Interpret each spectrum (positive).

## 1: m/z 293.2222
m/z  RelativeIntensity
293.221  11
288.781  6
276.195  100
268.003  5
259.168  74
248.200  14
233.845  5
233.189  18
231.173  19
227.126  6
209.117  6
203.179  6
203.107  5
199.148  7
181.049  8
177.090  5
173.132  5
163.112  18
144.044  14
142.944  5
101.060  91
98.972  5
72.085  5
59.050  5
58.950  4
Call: Ion formula C17H29N2O2+; adduct and structure open. Estimated probability 0.99. tR 1981 s.
Peaks:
- 293.221 precursor
- 276.195 C17H26NO2+ (NH3 lost)
- 248.200 C16H26NO+ (CH3NO lost)
- 233.189 C16H25O+ (CH4N2O lost)
- 231.173 C16H23O+ (CH6N2O lost)
- 203.179 C15H23+ (C2H6N2O2 lost)
- 199.148 C15H19+ (C2H10N2O2 lost)
- 177.090 C11H13O2+ (C6H16N2 lost)
- 173.132 C13H17+ (C4H12N2O2 lost)
- 163.112 C11H15O+ (C6H14N2O lost)
- 144.044 C9H6NO+ (C8H23NO lost)
- 101.060 C5H9O2+ (C12H20N2 lost)
- 59.050 C3H7O+

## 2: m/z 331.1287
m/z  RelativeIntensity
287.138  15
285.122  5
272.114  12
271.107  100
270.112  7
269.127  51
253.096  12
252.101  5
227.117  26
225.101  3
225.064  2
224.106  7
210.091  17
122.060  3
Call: Likely formula C17H18N2O5 ([M+H]+, ion C17H19N2O5+). Estimated probability 0.94. tR 1986 s.
Peaks:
- 287.138 C16H19N2O3+ (CO2 lost)
- 285.122 C16H17N2O3+ (CH2O2 lost)
- 272.114 C15H16N2O3+•
- 271.107 C15H15N2O3+ (C2H4O2 lost)
- 270.112 C16H16NO3+ (CH3NO2 lost)
- 269.127 C16H17N2O2+ (CH2O3 lost)
- 253.096 C15H13N2O2+ (C2H6O3 lost)
- 252.101 C16H14NO2+ (CH5NO3 lost)
- 227.117 C14H15N2O+ (C3H4O4 lost)
- 224.106 C15H14NO+ (C2H5NO4 lost)
- 210.091 C14H12NO+ (C3H7NO4 lost)

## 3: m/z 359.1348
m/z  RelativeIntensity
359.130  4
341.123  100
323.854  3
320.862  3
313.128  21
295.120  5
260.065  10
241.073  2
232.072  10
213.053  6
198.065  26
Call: Likely formula C17H18N4O5 ([M+H]+, ion C17H19N4O5+). Estimated probability 0.98. tR 1988 s.
Peaks:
- 341.123 C17H17N4O4+ (H2O lost)
- 313.128 C16H17N4O3+ (CH2O2 lost)
- 295.120 C16H15N4O2+ (CH2O2 + H2O lost)
- 260.065 C12H10N3O4+ (C5H9NO lost)
- 232.072 C11H10N3O3+ (C6H9NO2 lost)
- 198.065 C11H8N3O+ (C6H11NO4 lost)

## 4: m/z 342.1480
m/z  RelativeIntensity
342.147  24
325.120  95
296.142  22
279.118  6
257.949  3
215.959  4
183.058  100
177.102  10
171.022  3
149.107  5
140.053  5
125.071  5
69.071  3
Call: Likely formula C15H23N3O4S ([M+H]+, ion C15H24N3O4S+). Likely class: Carboxylic acids and derivatives. Estimated probability 0.99. tR 2010 s.
Peaks:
- 342.147 precursor
- 325.120 C15H21N2O4S+ (NH3 lost)
- 296.142 C14H22N3O2S+ (CH2O2 lost)
- 183.058 C8H11N2OS+ (C7H13NO3 lost)
- 177.102 C10H13N2O+ (C5H11NO3S lost)
- 149.107 C9H13N2+ (C6H11NO4S lost)
- 140.053 C7H10NS+
- 125.071 C6H9N2O+

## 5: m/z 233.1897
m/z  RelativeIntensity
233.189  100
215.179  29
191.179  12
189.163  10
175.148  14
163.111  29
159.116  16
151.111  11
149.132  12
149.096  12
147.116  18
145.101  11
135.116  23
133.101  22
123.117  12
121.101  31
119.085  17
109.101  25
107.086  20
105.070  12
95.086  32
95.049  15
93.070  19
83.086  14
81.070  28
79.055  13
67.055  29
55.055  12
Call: Ion formula C16H25O+; adduct and structure open. Estimated probability 1.00. tR 2028 s.
Peaks:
- 233.189 precursor
- 215.179 C16H23+ (H2O lost)
- 191.179 C14H23+ (C2H2O lost)
- 189.163 C14H21+ (C2H4O lost)
- 175.148 C13H19+ (C3H6O lost)
- 163.111 C11H15O+ (C5H10 lost)
- 159.116 C12H15+ (C4H10O lost)
- 151.111 C10H15O+ (C6H10 lost)
- 149.132 C11H17+ (C5H8O lost)
- 149.096 C10H13O+ (C6H12 lost)
- 147.116 C11H15+ (C5H10O lost)
- 145.101 C11H13+ (C5H12O lost)
- 135.116 C10H15+ (C6H10O lost)
- 133.101 C10H13+ (C6H12O lost)
- 123.117 C9H15+ (C7H10O lost)
- 121.101 C9H13+ (C7H12O lost)
- 119.085 C9H11+ (C7H14O lost)
- 109.101 C8H13+ (C8H12O lost)
- 107.086 C8H11+ (C8H14O lost)
- 105.070 C8H9+ (C8H16O lost)
- 95.086 C7H11+ (C9H14O lost)
- 95.049 C6H7O+ (C10H18 lost)
- 93.070 C7H9+ (C9H16O lost)
- 83.086 C6H11+ (C10H14O lost)
- 81.070 C6H9+ (C10H16O lost)
- 79.055 C6H7+ (C10H18O lost)
- 67.055 C5H7+ (C11H18O lost)
- 55.055 C4H7+ (C12H18O lost)

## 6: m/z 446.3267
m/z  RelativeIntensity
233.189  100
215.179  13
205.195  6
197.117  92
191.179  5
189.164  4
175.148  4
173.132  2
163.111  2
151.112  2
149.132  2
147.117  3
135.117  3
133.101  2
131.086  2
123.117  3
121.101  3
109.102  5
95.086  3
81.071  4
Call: Ion formula C27H44NO4+; adduct and structure open. Estimated probability 0.98. tR 2032 s.
Peaks:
- 233.189 C16H25O+
- 215.179 C16H23+
- 205.195 C15H25+
- 197.117 C11H17O3+
- 191.179 C14H23+
- 109.102 C8H13+

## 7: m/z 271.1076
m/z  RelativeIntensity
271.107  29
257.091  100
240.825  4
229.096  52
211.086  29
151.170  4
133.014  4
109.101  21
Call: Likely formula C15H14N2O3 ([M+H]+, ion C15H15N2O3+). Estimated probability 0.98. tR 2047 s.
Peaks:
- 271.107 precursor
- 257.091 C14H13N2O3+ (CH2 lost)
- 229.096 C13H13N2O2+ (C2H2O lost)
- 211.086 C13H11N2O+ (C2H4O2 lost)
Chance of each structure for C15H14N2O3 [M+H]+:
- Sphecoline C, COC(=O)c1cc2c([nH]c3ccccc32)c(C(C)O)n1 (14%)
- COC(=O)c1cc2c([nH]c3ccccc32)c(CCO)n1 (in silico) (4%)
- something else (82%)

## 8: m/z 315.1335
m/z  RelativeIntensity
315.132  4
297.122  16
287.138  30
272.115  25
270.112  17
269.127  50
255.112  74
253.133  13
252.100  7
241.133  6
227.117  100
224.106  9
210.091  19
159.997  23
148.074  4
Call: Likely formula C17H18N2O4 ([M+H]+, ion C17H19N2O4+). Estimated probability 0.94. tR 2055 s.
Peaks:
- 315.132 precursor
- 297.122 C17H17N2O3+ (H2O lost)
- 287.138 C16H19N2O3+ (CO lost)
- 272.115 C15H16N2O3+•
- 270.112 C16H16NO3+ (CH3NO lost)
- 269.127 C16H17N2O2+ (CH2O2 lost)
- 255.112 C15H15N2O2+ (C2H4O2 lost)
- 253.133 C16H17N2O+ (CH2O3 lost)
- 252.100 C16H14NO2+ (CH5NO2 lost)
- 241.133 C15H17N2O+ (C2H2O3 lost)
- 227.117 C14H15N2O+ (C3H4O3 lost)
- 224.106 C15H14NO+ (C2H5NO3 lost)
- 210.091 C14H12NO+ (C3H7NO3 lost)
Chance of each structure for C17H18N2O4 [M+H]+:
- C=CC1=C(C)C(=O)NC1=Cc1[nH]c(C=O)c(CCC(=O)O)c1C (18%)
- C=CC1=C(C)C(=Cc2[nH]c(C=O)c(CCC(=O)O)c2C)NC1=O (9%)
- something else (73%)

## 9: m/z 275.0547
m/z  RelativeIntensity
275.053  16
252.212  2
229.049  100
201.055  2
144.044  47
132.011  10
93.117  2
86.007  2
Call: Ion formula C14H11O6+; adduct and structure open. Estimated probability 0.93. tR 2064 s.
Peaks:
- 275.053 precursor
- 229.049 C13H9O4+ (CH2O2 lost)

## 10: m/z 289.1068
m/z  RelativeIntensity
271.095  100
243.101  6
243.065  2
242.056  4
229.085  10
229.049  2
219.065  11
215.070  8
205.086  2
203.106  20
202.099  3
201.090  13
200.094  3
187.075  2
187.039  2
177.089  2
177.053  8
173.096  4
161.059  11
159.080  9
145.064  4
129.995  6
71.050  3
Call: Likely formula C16H16O5 ([M+H]+, ion C16H17O5+). Estimated probability 0.98. tR 2080 s.
Peaks:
- 271.095 C16H15O4+ (H2O lost)
- 243.101 C15H15O3+ (CH2O2 lost)
- 229.085 C14H13O3+ (C2H4O2 lost)
- 219.065 C12H11O4+ (C4H6O lost)
- 215.070 C13H11O3+ (C3H6O2 lost)
- 203.106 C13H15O2+ (C3H2O3 lost)
- 201.090 C13H13O2+ (C3H4O3 lost)
- 173.096 C12H13O+ (C4H4O4 lost)
- 161.059 C10H9O2+ (C6H8O3 lost)
- 159.080 C11H11O+ (C5H6O4 lost)

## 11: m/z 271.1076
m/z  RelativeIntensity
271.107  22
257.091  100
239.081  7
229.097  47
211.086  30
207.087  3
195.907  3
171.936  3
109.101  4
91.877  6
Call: Likely formula C15H14N2O3 ([M+H]+, ion C15H15N2O3+). Estimated probability 1.00. tR 2087 s.
Peaks:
- 271.107 precursor
- 257.091 C14H13N2O3+ (CH2 lost)
- 239.081 C14H11N2O2+ (CH4O lost)
- 229.097 C13H13N2O2+ (C2H2O lost)
- 211.086 C13H11N2O+ (C2H4O2 lost)
Chance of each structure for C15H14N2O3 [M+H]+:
- Sphecoline C, COC(=O)c1cc2c([nH]c3ccccc32)c(C(C)O)n1 (14%)
- COC(=O)c1cc2c([nH]c3ccccc32)c(CCO)n1 (in silico) (4%)
- something else (82%)

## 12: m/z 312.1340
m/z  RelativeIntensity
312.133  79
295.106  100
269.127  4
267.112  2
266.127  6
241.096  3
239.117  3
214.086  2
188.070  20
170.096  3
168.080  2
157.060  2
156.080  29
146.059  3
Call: Likely formula C17H17N3O3 ([M+H]+, ion C17H18N3O3+). Estimated probability 0.83. tR 2103 s.
Peaks:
- 312.133 precursor
- 295.106 C17H15N2O3+ (NH3 lost)
- 266.127 C16H16N3O+ (CH2O2 lost)
- 188.070 C11H10NO2+ (C6H8N2O lost)
- 156.080 C11H10N+ (C6H8N2O3 lost)

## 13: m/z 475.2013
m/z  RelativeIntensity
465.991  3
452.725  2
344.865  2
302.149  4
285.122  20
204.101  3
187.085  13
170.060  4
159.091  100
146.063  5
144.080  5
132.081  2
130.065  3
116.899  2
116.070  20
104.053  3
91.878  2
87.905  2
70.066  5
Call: Likely formula C23H30N4O5S ([M+H]+, ion C23H31N4O5S+). Likely class: Carboxylic acids and derivatives. Estimated probability 0.97. tR 2108 s.
Peaks:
- 187.085 C11H11N2O+
- 159.091 C10H11N2+
- 146.063 C6H12NOS+
- 144.080 C10H10N+
- 116.070 C5H10NO2+
- 70.066 C4H8N+
Chance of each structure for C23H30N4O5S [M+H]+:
- CSCCC(NC(C)=O)C(=O)NC(Cc1c[nH]c2ccccc12)C(=O)N1CCCC1C(=O)O (in silico) (22%)
- something else (78%)

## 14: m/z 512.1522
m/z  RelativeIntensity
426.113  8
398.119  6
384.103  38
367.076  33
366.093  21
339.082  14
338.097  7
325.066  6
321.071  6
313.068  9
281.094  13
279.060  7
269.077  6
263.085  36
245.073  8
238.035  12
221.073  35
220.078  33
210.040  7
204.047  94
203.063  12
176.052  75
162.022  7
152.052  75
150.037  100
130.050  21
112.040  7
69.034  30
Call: Likely formula C22H29N3O7S2 ([M+H]+, ion C22H30N3O7S2+). Likely class: Carboxylic acids and derivatives. Estimated probability 0.93. tR 2112 s.
Peaks:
- 398.119 C17H24N3O4S2+ (C5H6O3 lost)
- 384.103 C16H22N3O4S2+ (C6H8O3 lost)
- 367.076 C16H19N2O4S2+ (C6H11NO3 lost)
- 366.093 C16H20N3O3S2+ (C6H10O4 lost)
- 339.082 C15H19N2O3S2+ (C7H11NO4 lost)
- 325.066 C14H17N2O3S2+ (C8H13NO4 lost)
- 245.073 C13H13N2OS+
- 221.073 C11H13N2OS+
- 220.078 C12H14NOS+
- 204.047 C11H10NOS+
- 203.063 C11H11N2S+
- 176.052 C10H10NS+
- 162.022 C5H8NO3S+
- 152.052 C8H10NS+
- 150.037 C8H8NS+
- 130.050 C5H8NO3+
- 112.040 C5H6NO2+
- 69.034 C4H5O+

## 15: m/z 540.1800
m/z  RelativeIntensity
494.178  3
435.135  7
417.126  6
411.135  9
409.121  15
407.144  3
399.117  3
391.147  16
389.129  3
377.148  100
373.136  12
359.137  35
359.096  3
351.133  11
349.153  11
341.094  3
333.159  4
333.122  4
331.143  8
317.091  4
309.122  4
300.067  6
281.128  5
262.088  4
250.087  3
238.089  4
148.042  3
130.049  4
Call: Likely formula C27H29N3O7S ([M+H]+, ion C27H30N3O7S+). Estimated probability 0.95. tR 2113 s.
Peaks:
- 417.126 C24H21N2O3S+ (C3H9NO4 lost)
- 411.135 C22H23N2O4S+ (C5H7NO3 lost)
- 409.121 C22H21N2O4S+ (C5H9NO3 lost)
- 377.148 C22H21N2O4+ (C5H9NO3S lost)
- 373.136 C23H21N2OS+ (C4H9NO6 lost)
- 359.137 C22H19N2O3+ (C5H11NO4S lost)
- 351.133 C20H19N2O4+ (C7H11NO3S lost)
- 349.153 C21H21N2O3+ (C6H9NO4S lost)
- 333.122 C20H17N2O3+
- 331.143 C21H19N2O2+
- 317.091 C19H13N2O3+
- 300.067 C16H14NO3S+
- 281.128 C17H17N2O2+
- 262.088 C14H16NO2S+
- 130.049 C5H8NO3+

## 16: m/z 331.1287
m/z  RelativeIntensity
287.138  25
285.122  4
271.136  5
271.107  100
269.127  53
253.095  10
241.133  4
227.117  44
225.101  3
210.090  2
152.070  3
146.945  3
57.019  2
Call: Likely formula C17H18N2O5 ([M+H]+, ion C17H19N2O5+). Estimated probability 0.92. tR 2114 s.
Peaks:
- 287.138 C16H19N2O3+ (CO2 lost)
- 285.122 C16H17N2O3+ (CH2O2 lost)
- 271.107 C15H15N2O3+ (C2H4O2 lost)
- 269.127 C16H17N2O2+ (CH2O3 lost)
- 253.095 C15H13N2O2+ (C2H6O3 lost)
- 227.117 C14H15N2O+ (C3H4O4 lost)

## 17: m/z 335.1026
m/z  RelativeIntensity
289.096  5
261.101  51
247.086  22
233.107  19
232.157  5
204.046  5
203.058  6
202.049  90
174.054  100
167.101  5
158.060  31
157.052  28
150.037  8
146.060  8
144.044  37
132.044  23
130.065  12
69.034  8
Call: Likely formula C19H14N2O4 ([M+H]+, ion C19H15N2O4+). Estimated probability 0.95. tR 2117 s.
Peaks:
- 289.096 C18H13N2O2+ (CH2O2 lost)
- 261.101 C17H13N2O+ (C2H2O3 lost)
- 247.086 C16H11N2O+ (C3H4O3 lost)
- 233.107 C16H13N2+ (C3H2O4 lost)
- 202.049 C11H8NO3+ (C8H7NO lost)
- 174.054 C10H8NO2+ (C9H7NO2 lost)
- 158.060 C10H8NO+ (C9H7NO3 lost)
- 157.052 C10H7NO+•
- 146.060 C9H8NO+ (C10H7NO3 lost)
- 144.044 C9H6NO+ (C10H9NO3 lost)
- 132.044 C8H6NO+
- 130.065 C9H8N+
- 69.034 C4H5O+
Chance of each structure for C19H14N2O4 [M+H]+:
- 3-[2-(1H-indol-3-yloxy)-2-oxoethyl]indole-3-carboxylic acid, O=C(CC1(C(=O)O)C=Nc2ccccc21)Oc1c[nH]c2ccccc12 (5%)
- bis(1H-indol-3-yl) propanedioate, O=C(CC(=O)Oc1c[nH]c2ccccc12)Oc1c[nH]c2ccccc12 (5%)
- something else (90%)

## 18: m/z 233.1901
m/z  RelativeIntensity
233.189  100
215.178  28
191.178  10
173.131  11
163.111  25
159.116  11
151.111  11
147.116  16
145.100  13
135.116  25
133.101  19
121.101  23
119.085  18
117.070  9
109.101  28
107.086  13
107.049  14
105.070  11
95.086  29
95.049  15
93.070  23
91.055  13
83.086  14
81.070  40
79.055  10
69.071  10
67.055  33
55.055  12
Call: Ion formula C16H25O+; adduct and structure open. Estimated probability 1.00. tR 2124 s.
Peaks:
- 233.189 precursor
- 215.178 C16H23+ (H2O lost)
- 191.178 C14H23+ (C2H2O lost)
- 173.131 C13H17+ (C3H8O lost)
- 163.111 C11H15O+ (C5H10 lost)
- 159.116 C12H15+ (C4H10O lost)
- 151.111 C10H15O+ (C6H10 lost)
- 147.116 C11H15+ (C5H10O lost)
- 145.100 C11H13+ (C5H12O lost)
- 135.116 C10H15+ (C6H10O lost)
- 133.101 C10H13+ (C6H12O lost)
- 121.101 C9H13+ (C7H12O lost)
- 119.085 C9H11+ (C7H14O lost)
- 117.070 C9H9+ (C7H16O lost)
- 109.101 C8H13+ (C8H12O lost)
- 107.086 C8H11+ (C8H14O lost)
- 107.049 C7H7O+ (C9H18 lost)
- 105.070 C8H9+ (C8H16O lost)
- 95.086 C7H11+ (C9H14O lost)
- 95.049 C6H7O+ (C10H18 lost)
- 93.070 C7H9+ (C9H16O lost)
- 91.055 C7H7+ (C9H18O lost)
- 83.086 C6H11+ (C10H14O lost)
- 81.070 C6H9+ (C10H16O lost)
- 79.055 C6H7+ (C10H18O lost)
- 69.071 C5H9+ (C11H16O lost)
- 67.055 C5H7+ (C11H18O lost)
- 55.055 C4H7+ (C12H18O lost)

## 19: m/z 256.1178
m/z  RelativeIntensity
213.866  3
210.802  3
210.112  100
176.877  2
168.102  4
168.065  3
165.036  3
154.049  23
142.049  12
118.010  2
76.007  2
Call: Likely formula C12H17NO5 ([M+H]+, ion C12H18NO5+). Likely class: Carboxylic acids and derivatives. Estimated probability 0.98. tR 2129 s.
Peaks:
- 210.112 C11H16NO3+ (CH2O2 lost)
- 168.102 C9H14NO2+ (C3H4O3 lost)
- 154.049 C7H8NO3+ (C5H10O2 lost)
- 142.049 C6H8NO3+ (C6H10O2 lost)

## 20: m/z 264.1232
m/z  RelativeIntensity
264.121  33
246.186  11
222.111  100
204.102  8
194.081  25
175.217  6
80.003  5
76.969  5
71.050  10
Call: Likely formula C14H17NO4 ([M+H]+, ion C14H18NO4+). Estimated probability 0.93. tR 2130 s.
Peaks:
- 264.121 precursor
- 222.111 C12H16NO3+ (C2H2O lost)
- 204.102 C12H14NO2+ (C2H4O2 lost)
- 194.081 C10H12NO3+ (C4H6O lost)
- 71.050 C4H7O+ (C10H11NO3 lost)
Chance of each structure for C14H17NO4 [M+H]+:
- CC(=O)Nc1cc2c(cc1C(=O)C(C)C)OCCO2 (13%)
- something else (87%)

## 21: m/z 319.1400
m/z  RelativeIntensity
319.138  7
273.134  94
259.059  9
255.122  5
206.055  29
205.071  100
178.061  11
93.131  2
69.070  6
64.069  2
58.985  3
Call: Likely formula C15H18N4O4 ([M+H]+, ion C15H19N4O4+). Likely class: Carboxylic acids and derivatives. Estimated probability 0.99. tR 2135 s.
Peaks:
- 319.138 precursor
- 273.134 C14H17N4O2+ (CH2O2 lost)
- 255.122 C14H15N4O+ (CH2O2 + H2O lost)
- 206.055 C9H8N3O3+ (C6H11NO lost)
- 205.071 C9H9N4O2+ (C6H10O2 lost)
- 178.061 C8H8N3O2+ (C7H11NO2 lost)
- 69.070 C5H9+
Chance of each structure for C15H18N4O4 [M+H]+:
- CCC(C)C(NC(=O)c1ccc2nc(C)[nH]c(=O)c2n1)C(=O)O (in silico) (15%)
- something else (85%)

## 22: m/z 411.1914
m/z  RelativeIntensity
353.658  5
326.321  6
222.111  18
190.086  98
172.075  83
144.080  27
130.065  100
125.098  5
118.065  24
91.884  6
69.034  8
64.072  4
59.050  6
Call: Ion formula C23H27N2O5+; adduct and structure open. Estimated probability 0.97. tR 2140 s.
Peaks:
- 222.111 C12H16NO3+ (C11H11NO2 lost)
- 190.086 C11H12NO2+
- 172.075 C11H10NO+
- 144.080 C10H10N+
- 130.065 C9H8N+
- 118.065 C8H8N+
- 69.034 C4H5O+
- 59.050 C3H7O+

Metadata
Source: Streptomyces coelicolor
MS platform: Diones UltiMate 3000
Study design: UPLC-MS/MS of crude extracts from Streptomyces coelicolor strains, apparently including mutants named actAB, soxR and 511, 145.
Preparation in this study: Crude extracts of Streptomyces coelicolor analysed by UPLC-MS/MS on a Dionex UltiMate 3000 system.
Project: Streptomyces data August 2019
